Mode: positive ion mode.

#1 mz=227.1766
227.177	999	precursor
86.096	587	C5H12N+
182.155	211
154.159	127	C10H20N+
199.180	104	C11H23N2O+
114.091	83	C6H12NO+
155.166	35
87.099	31
181.098	27
183.157	26
Result: Likely formula C12H22N2O2 ([M+H]+, ion C12H23N2O2+). Elutes at 170 s.
Structure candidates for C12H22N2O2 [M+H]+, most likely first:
- Cyclo(L-leucyl-leucyl), CC(C)CC1NC(=O)C(CC(C)C)NC1=O (51%)
- Cyclo-(Leu-Ile), CCC(C)C1N=C(O)C(CC(C)C)N=C1O (4%)
- not listed (45%)

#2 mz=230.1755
132.102	999	C6H14NO2+
86.096	691	C5H12N+
99.080	250	C6H11O+
184.169	135	C11H22NO+
230.177	70	precursor
181.096	49
133.105	47
87.099	46
212.164	41	C12H22NO2+
Result: Likely formula C12H23NO3 ([M+H]+, ion C12H24NO3+). Elutes at 191 s.

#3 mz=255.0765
255.076	999	precursor
227.082	564	C13H11N2O2+
181.076	526	C12H9N2+
237.066	459	C14H9N2O2+
209.070	408	C13H9N2O+
154.066	185	C11H8N+
228.086	107
238.067	77
210.074	74
182.075	64
155.061	36	C10H7N2+
128.054	23
167.062	22
180.066	19
Result: Likely formula C14H10N2O3 ([M+H]+, ion C14H11N2O3+). Elutes at 189 s.
Structure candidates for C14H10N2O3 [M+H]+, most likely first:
- 9H-Pyrido(3,4-b)indole-3-carboxylic acid, 1-acetyl-, CC(=O)c1nc(C(=O)O)cc2c1[nH]c1ccccc12 (15%)
- O=C(O)c1cc2c([nH]c3ccccc32)c(C=CO)n1 (in silico) (10%)
- not listed (75%)

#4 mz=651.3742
244.130	999
309.181	166
245.133	128
147.077	108	C5H11N2O3+
408.249	80	C21H34N3O5+
213.124	50	C10H17N2O3+
229.156	38
116.072	36
Result: Likely formula C31H50N6O9 ([M+H]+, ion C31H51N6O9+). Elutes at 183 s.

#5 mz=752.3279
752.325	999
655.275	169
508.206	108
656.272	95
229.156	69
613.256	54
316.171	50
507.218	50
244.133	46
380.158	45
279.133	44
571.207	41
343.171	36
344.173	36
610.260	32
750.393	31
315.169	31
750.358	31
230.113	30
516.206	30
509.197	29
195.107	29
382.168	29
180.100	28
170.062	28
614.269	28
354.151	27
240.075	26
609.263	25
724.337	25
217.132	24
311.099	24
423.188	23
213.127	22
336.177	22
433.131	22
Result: Unknown. Elutes at 188 s.

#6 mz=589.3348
326.207	999	C16H28N3O4+
236.139	331	C12H18N3O2+
264.134	284	C13H18N3O3+
151.050	269	C7H7N2O2+
229.155	214	C11H21N2O3+
219.113	190	C12H15N2O2+
327.210	174
184.076	141	C12H10NO+
163.051	135	C8H7N2O2+
134.024	80	C7H4NO2+
237.143	63
319.143	50	C20H19N2O2+
237.128	48	C17H17O+
86.096	44	C5H12N+
220.115	39
347.140	37
265.138	34
Result: Likely formula C29H44N6O7 ([M+H]+, ion C29H45N6O7+). Elutes at 181 s.

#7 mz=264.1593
166.086	999	C9H12NO2+
120.080	935	C8H10N+ phenylalanine immonium
99.081	142	C6H11O+
167.091	103
121.084	91
116.070	44
218.153	36	C14H20NO+
Result: Phe-C6:0, C15H21NO3, [M+H]+, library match (level 2). SMILES C(CCCC)C(=O)NC(Cc1ccccc1)C(=O)O. Elutes at 195 s.

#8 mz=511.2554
255.113	999	C15H15N2O2+
227.118	519	C14H15N2O+
283.108	474	C16H15N2O3+
130.065	263	C9H8N+
229.155	190	C11H21N2O3+
256.116	147
228.120	79
284.111	71
380.161	66	C21H22N3O4+
131.068	38
Result: Likely formula C27H34N4O6 ([M+H]+, ion C27H35N4O6+). Elutes at 181 s.

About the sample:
Study organism: Homo sapiens
MS platform: maXis
Extract: SPE, 100% methanol elution
Method: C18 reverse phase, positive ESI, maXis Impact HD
Medium: tryptic soy broth
Setting: anaerobic
Strain: Bacteroides salyersiae CL02T12C01
Material: culture supernatant
Dataset: HMP cultures full set
Keywords: bacteria, cultures, gut
